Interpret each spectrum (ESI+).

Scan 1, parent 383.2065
ion 95.0488: 12 = C6H7O+
ion 109.0644: 4 = C7H9O+
ion 109.1010: 100 = C8H13+
ion 123.0440: 17 = C7H7O2+
ion 123.0806: 5 = C8H11O+
ion 127.1115: 6 = C8H15O+
ion 137.0599: 5 = C8H9O2+
ion 137.0961: 4
ion 149.0593: 4 = C9H9O2+
ion 151.0758: 9 = C9H11O2+
ion 175.0756: 4 = C11H11O2+
ion 231.1013: 5
ion 249.0917: 7
ion 263.1626: 10
ion 277.1799: 6 = C17H25O3+
ion 287.1640: 9 = C18H23O3+
ion 288.1719: 43 = C18H24O3+•
ion 289.1791: 5 = C18H25O3+
ion 291.1220: 4
ion 301.1793: 5 = C19H25O3+
ion 305.1745: 30 = C18H25O4+
ion 307.1897: 4
ion 319.1901: 30 = C19H27O4+
ion 323.1850: 5 = C18H27O5+
ion 329.1743: 26 = C20H25O4+
ion 337.1594: 5
ion 347.1854: 54 = C20H27O5+
ion 365.1946: 15
ID: Composition C20H31O7+; not identified further. Retention 7.7 min.

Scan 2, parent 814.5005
ion 87.0440: 20 = C4H7O2+
ion 89.0595: 100 = C4H9O2+
ion 99.0443: 4 = C5H7O2+
ion 101.0595: 8 = C5H9O2+
ion 107.0703: 4 = C4H11O3+
ion 127.0754: 2
ion 131.0702: 5 = C6H11O3+
ion 133.0859: 86 = C6H13O3+
ion 145.0857: 7 = C7H13O3+
ion 175.0970: 2
ion 177.1122: 9 = C8H17O4+
ID: Ion C35H76NO19+, likely [M+NH4]+ of C35H72O19; structure open. Retention 7.8 min.
Candidates for C35H72O19 [M+NH4]+, with the chance of each: OCCOCCOCCOCCOCCOCCOCCOCCOCCOCCOCCOCCOCCOCCOCCOCCOCC(O)CO (in silico): 0.08 | OCCOCCOCCOCCOCC(COCCOCCOCCO)(COCCOCCOCCOCCO)COCCOCCOCCOCCO: 0.05 | other: 0.87

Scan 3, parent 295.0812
ion 149.0234: 58 = C8H5O3+
ion 175.0390: 2
ion 193.0496: 43 = C10H9O4+
ion 237.0758: 13 = C12H13O5+
ion 269.0657: 13 = C12H13O7+
ion 295.0814: 100 = precursor
ID: Ion formula probably C14H15O7+. Possibly formed in the source. Retention 8.3 min.

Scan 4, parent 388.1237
ion 103.0388: 5 = C4H7O3+
ion 149.0233: 79 = C8H5O3+
ion 193.0495: 34 = C10H9O4+
ion 269.0656: 100 = C12H13O7+
ion 295.0811: 8 = C14H15O7+
ID: Ion C16H22NO10+, likely [M+NH4]+ of C16H18O10; structure open. Retention 8.5 min.

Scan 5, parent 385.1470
ion 73.0645: 3
ion 139.0001: 14 = C4H4NaO4+
ion 139.0728: 3
ion 143.0315: 3
ion 153.0520: 2
ion 157.0836: 11 = C6H14NaO3+
ion 171.0628: 12 = C6H12NaO4+
ion 197.0420: 17 = C7H10NaO5+
ion 241.0318: 30 = C8H10NaO7+
ion 255.0840: 67 = C10H16NaO6+
ion 269.0632: 72 = C10H14NaO7+
ion 312.1137: 2
ion 313.1258: 100 = C13H22NaO7+
ion 324.2177: 3
ion 327.1052: 2
ion 385.1474: 58 = precursor
ID: Ion C16H26NaO9+, likely [M+Na]+ of C16H26O9; structure open. Retention 8.7 min.

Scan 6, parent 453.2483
ion 79.0540: 28 = C6H7+
ion 81.0332: 11 = C5H5O+
ion 81.0694: 12 = C6H9+
ion 91.0540: 22 = C7H7+
ion 93.0696: 23 = C7H9+
ion 95.0490: 19 = C6H7O+
ion 97.0646: 24 = C6H9O+
ion 105.0698: 37 = C8H9+
ion 107.0490: 16 = C7H7O+
ion 107.0854: 12 = C8H11+
ion 115.0750: 24 = C6H11O2+
ion 117.0697: 18 = C9H9+
ion 119.0854: 56 = C9H11+
ion 121.0648: 34 = C8H9O+
ion 123.0442: 23 = C7H7O2+
ion 131.0493: 20 = C9H7O+
ion 131.0855: 26 = C10H11+
ion 133.0645: 19 = C9H9O+
ion 145.0650: 18 = C10H9O+
ion 145.1012: 100 = C11H13+
ion 147.0804: 63 = C10H11O+
ion 149.0597: 28 = C9H9O2+
ion 149.0960: 11 = C10H13O+
ion 163.1119: 14 = C11H15O+
ion 165.0910: 13 = C10H13O2+
ion 167.0698: 12 = C9H11O3+
ion 173.0961: 32 = C12H13O+
ion 191.1066: 18 = C12H15O2+
ID: Composition C24H37O8+; not identified further. Retention 8.8 min.

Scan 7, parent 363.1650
ion 59.0490: 100 = C3H7O+
ion 87.0438: 12 = C4H7O2+
ion 99.0075: 75 = C4H3O3+
ion 103.0750: 8 = C5H11O2+
ion 107.0205: 4
ion 107.0855: 5 = C8H11+
ion 117.0179: 17 = C4H5O4+
ion 117.0912: 22 = C6H13O2+
ion 119.0846: 5 = C9H11+
ion 131.0701: 44 = C6H11O3+
ion 141.0523: 5
ion 157.0497: 39 = C7H9O4+
ion 163.1116: 4 = C11H15O+
ion 169.0997: 5
ion 179.9124: 4
ion 193.0150: 5
ion 200.0614: 5
ion 294.6869: 5
ion 299.8677: 6
ion 345.1903: 34
ID: Ion C16H27O9+, likely [M+H]+ of C16H26O9; structure open. Another ion of the same compound would help confirm this. Retention 8.8 min.

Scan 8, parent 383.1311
ion 137.0573: 5 = C6H10NaO2+
ion 139.0002: 19 = C4H4NaO4+
ion 153.0522: 3
ion 155.0679: 19 = C6H12NaO3+
ion 171.0628: 10 = C6H12NaO4+
ion 197.0421: 17 = C7H10NaO5+
ion 253.0684: 99 = C10H14NaO6+
ion 269.0633: 67 = C10H14NaO7+
ion 311.1102: 100 = C13H20NaO7+
ion 383.1313: 49 = precursor
ID: Ion C16H24NaO9+, likely [M+Na]+ of C16H24O9; structure open. Retention 8.9 min.

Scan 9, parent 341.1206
ion 157.0473: 9 = C5H10NaO4+
ion 225.0737: 4 = C9H14NaO5+
ion 255.0477: 54 = C9H12NaO7+
ion 255.0827: 8
ion 341.1217: 100 = precursor
ID: Ion C14H22NaO8+, likely [M+Na]+ of C14H22O8; structure open. Retention 9.0 min.

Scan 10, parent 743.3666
ion 55.0261: 1
ion 88.1064: 1
ion 147.0411: 2
ion 150.8829: 2
ion 177.8600: 1
ion 178.2299: 2
ion 190.1451: 2
ion 210.1563: 2
ion 238.9652: 1 = C3H4NaO11+
ion 313.3799: 2
ion 337.3693: 2
ion 348.2686: 1
ion 365.2274: 2 = C28H29+
ion 396.6654: 2
ion 488.9786: 2
ion 543.8708: 3
ion 552.3534: 2
ion 582.6053: 2
ion 685.3605: 35 = C29H58NaO16+
ion 686.3654: 11
ion 699.8245: 2
ion 743.3668: 100 = precursor
ID: Ion C31H60NaO18+, likely [M+Na]+ of C31H60O18; structure open. Another ion of the same compound would help confirm this. Retention 9.1 min.

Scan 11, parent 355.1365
ion 139.0004: 3 = C4H4NaO4+
ion 153.0524: 2
ion 171.0631: 3 = C6H12NaO4+
ion 197.0424: 4 = C7H10NaO5+
ion 225.0737: 27 = C9H14NaO5+
ion 269.0637: 23 = C10H14NaO7+
ion 283.1157: 60 = C12H20NaO6+
ion 284.1192: 2
ion 355.1369: 100 = precursor
ID: Ion C15H24NaO8+, likely [M+Na]+ of C15H24O8; structure open. Class: Carboxylic acids and derivatives. Retention 9.3 min.

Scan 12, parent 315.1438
ion 59.0489: 39 = C3H7O+
ion 69.0697: 52 = C5H9+
ion 87.0436: 2
ion 87.0802: 21 = C5H11O+
ion 99.0074: 60 = C4H3O3+
ion 103.0750: 2
ion 117.0181: 24 = C4H5O4+
ion 131.0704: 5 = C6H11O3+
ion 185.0808: 100 = C9H13O4+
ID: Ion formula probably C15H23O7+. Retention 9.4 min.
Candidates for C15H22O7 [M+H]+, with the chance of each: CC1(C)COC(=O)C=CC(=O)OCC(C)(C)COC(=O)OC1 (in silico): 0.12 | other: 0.88

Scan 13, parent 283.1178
ion 59.0490: 22 = C3H7O+
ion 64.0157: 6
ion 70.0291: 5
ion 81.0692: 7 = C6H9+
ion 89.0588: 10 = C4H9O2+
ion 95.0486: 6 = C6H7O+
ion 109.1006: 9 = C8H13+
ion 121.1010: 7 = C9H13+
ion 145.1012: 8 = C11H13+
ion 149.0232: 100 = C8H5O3+
ion 173.0950: 9
ion 173.1315: 7
ion 207.0647: 34 = C11H11O4+
ion 223.1477: 10
ion 237.1272: 8
ion 237.1478: 13
ion 258.1543: 6
ion 265.0495: 6
ion 265.7230: 5
ID: Ion C14H19O6+, likely [M+H]+ of C14H18O6; structure open. Class: Benzene and substituted derivatives. Retention 9.5 min.
Candidates for C14H18O6 [M+H]+, with the chance of each: Bis(2-methoxyethyl) phthalate, COCCOC(=O)c1ccccc1C(=O)OCCOC: 0.16 | bis(3-hydroxypropyl) benzene-1,4-dicarboxylate, O=C(OCCCO)c1ccc(C(=O)OCCCO)cc1: 0.04 | other: 0.80

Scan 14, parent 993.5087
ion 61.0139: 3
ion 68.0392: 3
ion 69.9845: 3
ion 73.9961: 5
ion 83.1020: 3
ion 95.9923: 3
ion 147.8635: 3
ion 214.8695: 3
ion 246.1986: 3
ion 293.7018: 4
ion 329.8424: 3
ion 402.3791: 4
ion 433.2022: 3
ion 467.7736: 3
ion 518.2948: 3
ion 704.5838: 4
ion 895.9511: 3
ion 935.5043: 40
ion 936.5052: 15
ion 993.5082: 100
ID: No confident match or formula. Retention 9.5 min.

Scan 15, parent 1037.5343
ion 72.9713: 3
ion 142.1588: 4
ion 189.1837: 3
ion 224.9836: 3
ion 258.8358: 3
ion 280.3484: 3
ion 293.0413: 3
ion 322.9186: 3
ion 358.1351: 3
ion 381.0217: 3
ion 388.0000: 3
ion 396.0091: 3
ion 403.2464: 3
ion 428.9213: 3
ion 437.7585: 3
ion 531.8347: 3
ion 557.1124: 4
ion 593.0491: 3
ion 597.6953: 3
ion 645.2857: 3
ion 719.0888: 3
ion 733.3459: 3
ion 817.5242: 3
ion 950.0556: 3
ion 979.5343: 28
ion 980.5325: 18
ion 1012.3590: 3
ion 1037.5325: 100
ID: Unassigned. Retention 9.6 min.

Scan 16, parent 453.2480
ion 69.0697: 10 = C5H9+
ion 79.0541: 29 = C6H7+
ion 91.0540: 26 = C7H7+
ion 93.0697: 25 = C7H9+
ion 95.0490: 20 = C6H7O+
ion 97.0647: 30 = C6H9O+
ion 105.0698: 35 = C8H9+
ion 107.0489: 16 = C7H7O+
ion 107.0853: 13 = C8H11+
ion 115.0753: 24 = C6H11O2+
ion 117.0697: 17 = C9H9+
ion 119.0855: 56 = C9H11+
ion 121.0647: 35 = C8H9O+
ion 123.0440: 24 = C7H7O2+
ion 131.0492: 25 = C9H7O+
ion 131.0856: 32 = C10H11+
ion 133.0648: 19 = C9H9O+
ion 145.0648: 19 = C10H9O+
ion 145.1012: 100 = C11H13+
ion 147.0805: 64 = C10H11O+
ion 149.0597: 24 = C9H9O2+
ion 149.0962: 15 = C10H13O+
ion 163.1119: 11 = C11H15O+
ion 165.0913: 11 = C10H13O2+
ion 173.0960: 35 = C12H13O+
ion 191.1067: 21 = C12H15O2+
ion 391.2450: 24
ion 453.2474: 14 = precursor
ID: Composition C24H37O8+; not identified further. Retention 9.7 min.

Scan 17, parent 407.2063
ion 95.0489: 5 = C6H7O+
ion 101.0231: 6 = C4H5O3+
ion 109.1010: 100 = C8H13+
ion 111.0439: 7 = C6H7O2+
ion 121.0646: 7 = C8H9O+
ion 127.1115: 4 = C8H15O+
ion 137.0959: 5 = C9H13O+
ion 153.0547: 6 = C8H9O3+
ion 157.0497: 7 = C7H9O4+
ion 183.0653: 8 = C9H11O4+
ion 189.0908: 5 = C12H13O2+
ion 193.0857: 5 = C11H13O3+
ion 237.0754: 6 = C12H13O5+
ion 251.0907: 5 = C13H15O5+
ion 288.1719: 5
ion 301.1807: 5 = C19H25O3+
ion 303.1958: 6 = C19H27O3+
ion 305.1382: 5 = C17H21O5+
ion 319.1903: 49 = C19H27O4+
ion 329.1750: 6 = C20H25O4+
ion 333.1335: 8 = C18H21O6+
ion 343.1901: 28 = C21H27O4+
ion 345.2056: 13 = C21H29O4+
ion 353.1754: 4
ion 361.2013: 7 = C21H29O5+
ion 371.1854: 25 = C22H27O5+
ion 389.1959: 54 = C22H29O6+
ion 407.2057: 41 = precursor
ID: Ion C22H31O7+, likely [M+H]+ of C22H30O7; structure open. Retention 9.9 min.

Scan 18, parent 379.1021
ion 143.0337: 2
ion 149.0233: 46 = C8H5O3+
ion 175.0389: 4 = C10H7O3+
ion 193.0495: 100 = C10H9O4+
ion 194.0526: 2
ion 237.0757: 4 = C12H13O5+
ion 263.0914: 3
ion 335.0761: 13 = C16H15O8+
ion 379.1023: 45 = precursor
ID: Ion formula probably C18H19O9+. Retention 10.1 min.

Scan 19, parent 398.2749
ion 59.0490: 51 = C3H7O+
ion 73.0281: 10 = C3H5O2+
ion 87.0437: 11 = C4H7O2+
ion 89.0592: 8 = C4H9O2+
ion 99.0435: 12 = C5H7O2+
ion 101.0596: 6 = C5H9O2+
ion 103.0752: 73 = C5H11O2+
ion 117.0549: 15 = C5H9O3+
ion 131.0703: 100 = C6H11O3+
ion 140.8846: 5
ion 159.0650: 6 = C7H11O4+
ion 161.0809: 15 = C7H13O4+
ion 163.1331: 6 = C8H19O3+
ID: Ion C18H40NO8+, likely [M+NH4]+ of C18H36O8; structure open. Retention 10.4 min.

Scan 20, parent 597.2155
ion 129.0515: 4 = C4H10NaO3+
ion 149.0228: 4 = C8H5O3+
ion 193.0481: 6 = C8H10NaO4+
ion 227.0516: 7 = C8H12NaO6+
ion 245.0629: 100 = C8H14NaO7+
ion 276.1736: 3
ion 277.0670: 8
ion 343.1354: 23 = C14H24NaO8+
ion 347.0724: 14
ion 375.1404: 9 = C18H24NaO7+
ion 393.1517: 33 = C18H26NaO8+
ion 435.1255: 4 = C19H24NaO10+
ion 463.1573: 62 = C21H28NaO10+
ion 481.1292: 29
ion 499.1739: 6
ion 597.2143: 35 = precursor
ID: Ion C26H38NaO14+, likely [M+Na]+ of C26H38O14; structure open. Retention 11.0 min.

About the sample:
Source given for the study: environmental samples
Acquired on: Q Exactive
Preparation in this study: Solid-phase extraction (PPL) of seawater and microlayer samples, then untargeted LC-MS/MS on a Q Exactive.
Extract: solid-phase extraction (PPL)
Material: filter
Setting: seaspray mesocosm
Study: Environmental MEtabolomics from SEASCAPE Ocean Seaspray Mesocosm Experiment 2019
